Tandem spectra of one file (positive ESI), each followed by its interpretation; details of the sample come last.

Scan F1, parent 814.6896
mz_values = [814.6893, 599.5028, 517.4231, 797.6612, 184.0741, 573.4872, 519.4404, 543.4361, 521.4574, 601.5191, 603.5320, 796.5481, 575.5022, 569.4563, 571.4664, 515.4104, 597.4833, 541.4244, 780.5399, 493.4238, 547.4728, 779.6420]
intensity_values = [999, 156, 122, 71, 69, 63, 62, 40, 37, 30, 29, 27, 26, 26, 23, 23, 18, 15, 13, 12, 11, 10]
Level 3: TG 48:5 | C51H88O6 | [M+NH4]+. Retention time: 9.5 min.
Fragment ions: 493.4238 = C31H57O4+; 515.4104 = C33H55O4+; 517.4231 = C33H57O4+; 519.4404 = C33H59O4+; 521.4574 = C33H61O4+; 541.4244 = C35H57O4+; 547.4728 = C35H63O4+; 569.4563 = C37H61O4+; 573.4872 = C37H65O4+; 575.5022 = C37H67O4+; 599.5028 = C39H67O4+; 601.5191 = C39H69O4+; 603.5320 = C39H71O4+; 797.6612 = C51H89O6+ (NH3 lost); 814.6893 = C51H92NO6+ precursor

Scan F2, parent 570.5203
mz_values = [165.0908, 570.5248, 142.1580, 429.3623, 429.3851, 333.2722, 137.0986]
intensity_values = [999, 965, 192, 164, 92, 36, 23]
The ion is C38H68NO2+. Retention time: 9.2 min.
Fragment ions: 165.0908 = C10H13O2+; 429.3623 = C28H47NO2+•; 570.5248 = C38H68NO2+ precursor

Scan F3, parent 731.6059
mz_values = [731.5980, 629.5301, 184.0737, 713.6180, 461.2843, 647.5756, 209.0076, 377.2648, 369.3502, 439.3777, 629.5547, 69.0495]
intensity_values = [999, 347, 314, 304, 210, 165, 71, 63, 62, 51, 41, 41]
sphingomyelin; SM 36:1;O2; C41H83N2O6P; [M+H]+. Sum composition; the individual chains are not resolved. Retention time: 9.5 min.
Fragment ions: 184.0737 = C5H15NO4P+; 369.3502 = C27H45+; 731.5980 = C41H84N2O6P+ precursor

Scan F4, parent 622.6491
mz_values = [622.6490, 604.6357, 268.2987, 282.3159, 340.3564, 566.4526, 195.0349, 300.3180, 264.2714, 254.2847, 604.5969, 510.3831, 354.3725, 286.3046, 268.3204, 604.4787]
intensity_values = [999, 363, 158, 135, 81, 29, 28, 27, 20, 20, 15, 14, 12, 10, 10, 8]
Ion C41H84NO2+, likely [M+H]+ of C41H83NO2; structure open. Retention time: 9.1 min.
Fragment ions: 254.2847 = C17H36N+; 268.2987 = C18H38N+; 282.3159 = C19H40N+; 340.3564 = C22H46NO+; 604.6357 = C41H82NO+ (H2O lost); 622.6490 = C41H84NO2+ precursor
Candidates for C41H83NO2 [M+H]+, with the chance of each: CCCCCCCCCCCCCCCCCCCCCCC(=O)NC(C)C(O)CCCCCCCCCCCCCCC (in silico), p=0.11; other, p=0.89

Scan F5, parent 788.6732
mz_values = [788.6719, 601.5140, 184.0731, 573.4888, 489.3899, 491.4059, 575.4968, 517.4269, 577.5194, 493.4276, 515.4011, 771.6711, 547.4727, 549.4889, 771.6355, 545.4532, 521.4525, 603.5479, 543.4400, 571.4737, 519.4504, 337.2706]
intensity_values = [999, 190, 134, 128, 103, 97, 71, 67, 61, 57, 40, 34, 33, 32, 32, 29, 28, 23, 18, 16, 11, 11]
[M+NH4]+ of TG 46:4, C49H86O6 (rule-based lipid annotation). Retention time: 9.5 min.
Fragment ions: 493.4276 = C31H57O4+; 517.4269 = C33H57O4+; 543.4400 = C35H59O4+; 547.4727 = C35H63O4+; 549.4889 = C35H65O4+; 571.4737 = C37H63O4+; 573.4888 = C37H65O4+; 577.5194 = C37H69O4+; 771.6711 = C49H89NO5+•; 788.6719 = C49H90NO6+ precursor

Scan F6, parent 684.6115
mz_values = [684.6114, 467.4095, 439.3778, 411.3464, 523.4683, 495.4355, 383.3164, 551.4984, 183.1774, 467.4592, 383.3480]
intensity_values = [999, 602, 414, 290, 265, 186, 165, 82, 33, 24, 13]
Lipid: TG 38:0 (C41H78O6, [M+NH4]+). Only the total of carbons and double bonds is known. Retention time: 9.1 min.
Fragment ions: 383.3164 = C23H43O4+; 411.3464 = C25H47O4+; 439.3778 = C27H51O4+; 467.4095 = C29H55O4+; 684.6114 = C41H82NO6+ precursor

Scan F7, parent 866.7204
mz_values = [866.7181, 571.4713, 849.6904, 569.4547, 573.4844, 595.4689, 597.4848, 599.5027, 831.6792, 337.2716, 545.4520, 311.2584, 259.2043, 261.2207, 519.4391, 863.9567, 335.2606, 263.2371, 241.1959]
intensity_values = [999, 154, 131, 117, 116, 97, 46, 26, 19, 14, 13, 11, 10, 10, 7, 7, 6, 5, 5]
triacylglycerol; TG 52:7; C55H92O6; [M+NH4]+. Retention time: 9.6 min.
Fragment ions: 259.2043 = C18H27O+; 261.2207 = C18H29O+; 311.2584 = C19H35O3+; 519.4391 = C33H59O4+; 569.4547 = C37H61O4+; 571.4713 = C37H63O4+; 573.4844 = C37H65O4+; 595.4689 = C39H63O4+; 597.4848 = C39H65O4+; 599.5027 = C39H67O4+; 866.7181 = C55H96NO6+ precursor

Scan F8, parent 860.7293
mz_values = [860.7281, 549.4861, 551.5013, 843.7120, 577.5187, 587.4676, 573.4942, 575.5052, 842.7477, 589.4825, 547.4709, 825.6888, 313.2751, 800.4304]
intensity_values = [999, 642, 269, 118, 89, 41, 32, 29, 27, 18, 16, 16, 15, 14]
Ion C53H98NO7+, likely [M+NH4]+ of C53H94O7; structure open. Retention time: 9.7 min.
Fragment ions: 549.4861 = C35H65O4+; 551.5013 = C35H67O4+; 575.5052 = C37H67O4+; 577.5187 = C37H69O4+; 587.4676 = C37H63O5+; 843.7120 = C53H95O7+ (NH3 lost); 860.7281 = C53H98NO7+ precursor

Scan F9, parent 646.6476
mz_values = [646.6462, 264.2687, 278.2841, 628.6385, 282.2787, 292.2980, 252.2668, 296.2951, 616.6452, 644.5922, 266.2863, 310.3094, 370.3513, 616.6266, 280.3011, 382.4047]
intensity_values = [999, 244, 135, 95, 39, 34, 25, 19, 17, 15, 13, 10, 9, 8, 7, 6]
The ion is C43H84NO2+. Class: Sphingolipids. Retention time: 9.1 min.
Fragment ions: 264.2687 = C18H34N+; 278.2841 = C19H36N+; 282.2787 = C18H36NO+; 296.2951 = C19H38NO+; 310.3094 = C20H40NO+; 628.6385 = C43H82NO+ (H2O lost); 646.6462 = C43H84NO2+ precursor

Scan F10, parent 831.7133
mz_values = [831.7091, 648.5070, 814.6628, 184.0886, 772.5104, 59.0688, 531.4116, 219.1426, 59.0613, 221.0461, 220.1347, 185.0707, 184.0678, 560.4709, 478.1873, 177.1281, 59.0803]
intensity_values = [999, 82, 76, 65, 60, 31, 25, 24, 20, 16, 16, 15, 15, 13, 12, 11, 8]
Not annotated. Retention time: 9.6 min.

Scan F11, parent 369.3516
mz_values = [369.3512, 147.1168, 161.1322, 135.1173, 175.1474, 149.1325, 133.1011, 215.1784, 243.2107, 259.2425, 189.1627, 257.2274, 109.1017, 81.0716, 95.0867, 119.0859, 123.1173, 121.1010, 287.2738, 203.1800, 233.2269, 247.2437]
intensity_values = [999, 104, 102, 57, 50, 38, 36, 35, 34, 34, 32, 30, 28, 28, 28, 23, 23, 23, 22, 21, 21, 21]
The ion is C27H45+. Class: Steroids and steroid derivatives. Retention time: 9.2 min.
Fragment ions: 109.1017 = C8H13+; 119.0859 = C9H11+; 121.1010 = C9H13+; 123.1173 = C9H15+; 133.1011 = C10H13+; 135.1173 = C10H15+; 147.1168 = C11H15+; 149.1325 = C11H17+; 161.1322 = C12H17+; 175.1474 = C13H19+; 189.1627 = C14H21+; 203.1800 = C15H23+; 215.1784 = C16H23+; 233.2269 = C17H29+; 243.2107 = C18H27+; 257.2274 = C19H29+; 259.2425 = C19H31+; 287.2738 = C21H35+ (C6H10 lost); 369.3512 = C27H45+ precursor

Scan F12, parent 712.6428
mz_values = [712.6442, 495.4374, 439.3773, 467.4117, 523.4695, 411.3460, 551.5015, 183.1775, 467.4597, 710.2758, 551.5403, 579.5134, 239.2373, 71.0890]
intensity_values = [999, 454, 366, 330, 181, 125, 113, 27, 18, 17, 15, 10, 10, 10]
Lipid: TG 40:0 (C43H82O6, [M+NH4]+). Retention time: 9.5 min.
Fragment ions: 411.3460 = C25H47O4+; 439.3773 = C27H51O4+; 467.4117 = C29H55O4+; 523.4695 = C33H63O4+; 551.5015 = C35H67O4+; 712.6442 = C43H86NO6+ precursor

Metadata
Species: Homo sapiens
Method: QTOF positive mode
Material: plasma
Data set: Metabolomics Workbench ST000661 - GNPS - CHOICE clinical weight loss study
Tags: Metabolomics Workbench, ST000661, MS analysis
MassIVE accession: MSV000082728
